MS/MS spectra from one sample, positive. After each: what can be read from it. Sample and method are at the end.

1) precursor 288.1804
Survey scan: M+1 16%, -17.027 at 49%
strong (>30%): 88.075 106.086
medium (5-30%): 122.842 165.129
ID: Fragments: 106.086 C4H12NO2+, 88.075 C4H10NO+. The ion is C14H26NO5+. Elutes at 1674 s. Energy setting: 30.

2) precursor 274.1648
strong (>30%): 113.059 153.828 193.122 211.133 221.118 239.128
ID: Fragment formulas: 239.128 C13H19O4+, 211.133 C12H19O3+, 193.122 C12H17O2+, 113.059 C6H9O2+. C13H24NO5+; most likely C13H20O5 as [M+NH4]+. No structure assigned. Elutes at 1675 s. Energy setting: 30.

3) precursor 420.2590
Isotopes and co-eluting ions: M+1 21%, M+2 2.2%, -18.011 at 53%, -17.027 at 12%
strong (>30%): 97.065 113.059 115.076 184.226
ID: Fragment formulas: 115.076 C6H11O2+, 113.059 C6H9O2+, 97.065 C6H9O+. The ion is C20H38NO8+. Elutes at 1677 s. Energy setting: 30.

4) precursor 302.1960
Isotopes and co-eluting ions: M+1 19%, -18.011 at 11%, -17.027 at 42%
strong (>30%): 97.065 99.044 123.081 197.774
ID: Main product ions: 123.081 C8H11O+, 99.044 C5H7O2+, 97.065 C6H9O+. The ion is C15H28NO5+. Elutes at 1677 s. Energy setting: 30.

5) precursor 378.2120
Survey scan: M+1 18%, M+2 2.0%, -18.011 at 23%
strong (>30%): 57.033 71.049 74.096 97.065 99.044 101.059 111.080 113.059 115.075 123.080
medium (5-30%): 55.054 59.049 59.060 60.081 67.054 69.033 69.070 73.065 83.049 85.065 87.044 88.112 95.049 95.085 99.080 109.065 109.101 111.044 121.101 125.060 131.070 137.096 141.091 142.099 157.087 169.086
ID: Fragment formulas: 123.080 C8H11O+, 113.059 C6H9O2+, 101.059 C5H9O2+, 99.044 C5H7O2+, 97.065 C6H9O+, 57.033 C3H5O+. The ion is C17H32NO8+. Elutes at 1678 s. Energy setting: 30.

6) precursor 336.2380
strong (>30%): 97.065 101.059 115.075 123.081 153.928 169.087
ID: Assigned ions: 123.081 C8H11O+, 115.075 C6H11O2+, 101.059 C5H9O2+. The ion is C16H34NO6+. Elutes at 1679 s. Energy setting: 30.

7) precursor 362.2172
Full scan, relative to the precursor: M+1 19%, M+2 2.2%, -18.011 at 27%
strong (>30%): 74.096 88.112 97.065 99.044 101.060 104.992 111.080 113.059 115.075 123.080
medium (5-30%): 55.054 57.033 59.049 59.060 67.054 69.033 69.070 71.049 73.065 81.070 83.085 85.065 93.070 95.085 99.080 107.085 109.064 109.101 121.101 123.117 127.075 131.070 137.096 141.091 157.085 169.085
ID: Fragment formulas: 99.044 C5H7O2+, 97.065 C6H9O+. Tentative composition C17H32NO7+. Elutes at 1680 s. Energy setting: 30.

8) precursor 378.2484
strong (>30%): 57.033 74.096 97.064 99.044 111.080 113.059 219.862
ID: Fragment formulas: 99.044 C5H7O2+, 97.064 C6H9O+. The ion is C18H36NO7+. Elutes at 1680 s. Energy setting: 30.

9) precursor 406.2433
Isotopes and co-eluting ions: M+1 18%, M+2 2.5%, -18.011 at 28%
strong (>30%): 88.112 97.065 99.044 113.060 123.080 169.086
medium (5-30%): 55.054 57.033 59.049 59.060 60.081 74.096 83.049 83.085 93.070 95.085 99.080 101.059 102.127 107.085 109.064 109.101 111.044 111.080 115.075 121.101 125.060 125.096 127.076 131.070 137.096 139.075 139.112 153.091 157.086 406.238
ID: Peaks explained: 123.080 C8H11O+, 99.044 C5H7O2+, 97.065 C6H9O+. Tentative composition C19H36NO8+. Elutes at 1681 s. Energy setting: 30.

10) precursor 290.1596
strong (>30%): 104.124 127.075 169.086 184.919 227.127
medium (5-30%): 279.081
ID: Fragments: 227.127 C12H19O4+, 169.086 C9H13O3+, 127.075 C7H11O2+. C13H24NO6+; most likely C13H20O6 as [M+NH4]+. No structure assigned. Elutes at 1682 s. Energy setting: 30.

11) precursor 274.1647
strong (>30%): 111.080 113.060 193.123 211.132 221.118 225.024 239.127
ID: Assigned ions: 239.127 C13H19O4+, 193.123 C12H17O2+, 113.060 C6H9O2+, 111.080 C7H11O+. C13H24NO5+; most likely C13H20O5 as [M+NH4]+. No structure assigned. Elutes at 1682 s. Energy setting: 30.

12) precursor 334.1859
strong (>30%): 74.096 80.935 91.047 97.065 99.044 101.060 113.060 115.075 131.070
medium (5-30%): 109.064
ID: Fragment formulas: 131.070 C6H11O3+, 113.060 C6H9O2+, 101.060 C5H9O2+, 97.065 C6H9O+. The ion is C15H28NO7+. Elutes at 1683 s. Energy setting: 30.

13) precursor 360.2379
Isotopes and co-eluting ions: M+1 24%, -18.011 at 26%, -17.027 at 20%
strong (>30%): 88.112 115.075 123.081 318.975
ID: Fragment formulas: 123.081 C8H11O+, 115.075 C6H11O2+, 88.112 C5H14N+. The ion is C18H34NO6+. Elutes at 1683 s. Energy setting: 30.

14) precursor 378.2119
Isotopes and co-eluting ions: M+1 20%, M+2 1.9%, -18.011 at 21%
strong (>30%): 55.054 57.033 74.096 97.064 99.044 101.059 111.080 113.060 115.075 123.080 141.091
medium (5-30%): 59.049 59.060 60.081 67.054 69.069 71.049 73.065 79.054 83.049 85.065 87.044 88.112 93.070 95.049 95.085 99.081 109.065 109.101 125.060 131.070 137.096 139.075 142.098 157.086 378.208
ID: Fragment formulas: 99.044 C5H7O2+, 97.064 C6H9O+, 57.033 C3H5O+. The ion is C17H32NO8+. Elutes at 1684 s. Energy setting: 30.

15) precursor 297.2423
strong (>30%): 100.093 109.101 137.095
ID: Peaks explained: 137.095 C9H13O+, 109.101 C8H13+. The ion is C18H33O3+. Elutes at 1685 s. Energy setting: 30.
Candidates for C18H32O3 [M+H]+, with the chance of each: CC(C)=CCCC(C)=CCCC(C)(O)C1COC(C)(C)O1, p=0.07; 3-(methoxymethyl)heptyl 3-(cyclohex-3-enyl)propanoate, CCCCC(CCOC(=O)CCC1CC=CCC1)COC, p=0.05; not listed, p=0.88

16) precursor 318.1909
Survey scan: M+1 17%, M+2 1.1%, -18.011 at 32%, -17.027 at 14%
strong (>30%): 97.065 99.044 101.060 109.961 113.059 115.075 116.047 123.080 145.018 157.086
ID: Fragments: 115.075 C6H11O2+, 101.060 C5H9O2+, 99.044 C5H7O2+, 97.065 C6H9O+. Tentative composition C15H28NO6+. Elutes at 1686 s. Energy setting: 30.

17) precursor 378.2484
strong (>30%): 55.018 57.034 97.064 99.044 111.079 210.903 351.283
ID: Fragments: 111.079 C7H11O+, 99.044 C5H7O2+, 97.064 C6H9O+, 57.034 C3H5O+, 55.018 C3H3O+. The ion is C18H36NO7+. Elutes at 1686 s. Energy setting: 30.

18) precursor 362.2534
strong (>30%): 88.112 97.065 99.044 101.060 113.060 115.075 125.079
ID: Fragment formulas: 101.060 C5H9O2+, 99.044 C5H7O2+, 97.065 C6H9O+. The ion is C18H36NO6+. Elutes at 1690 s. Energy setting: 30.

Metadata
Organism: Caenorhabditis elegans
Instrument: Thermo Orbitrap ID-X Tribrid
Time: day 1 adult
Material: whole worms (day 1 adults)
Medium: NGM plates with OP50, 51 mM NaCl
Genotype: wild type
Method: positive mode lipidomics, C18
Sample: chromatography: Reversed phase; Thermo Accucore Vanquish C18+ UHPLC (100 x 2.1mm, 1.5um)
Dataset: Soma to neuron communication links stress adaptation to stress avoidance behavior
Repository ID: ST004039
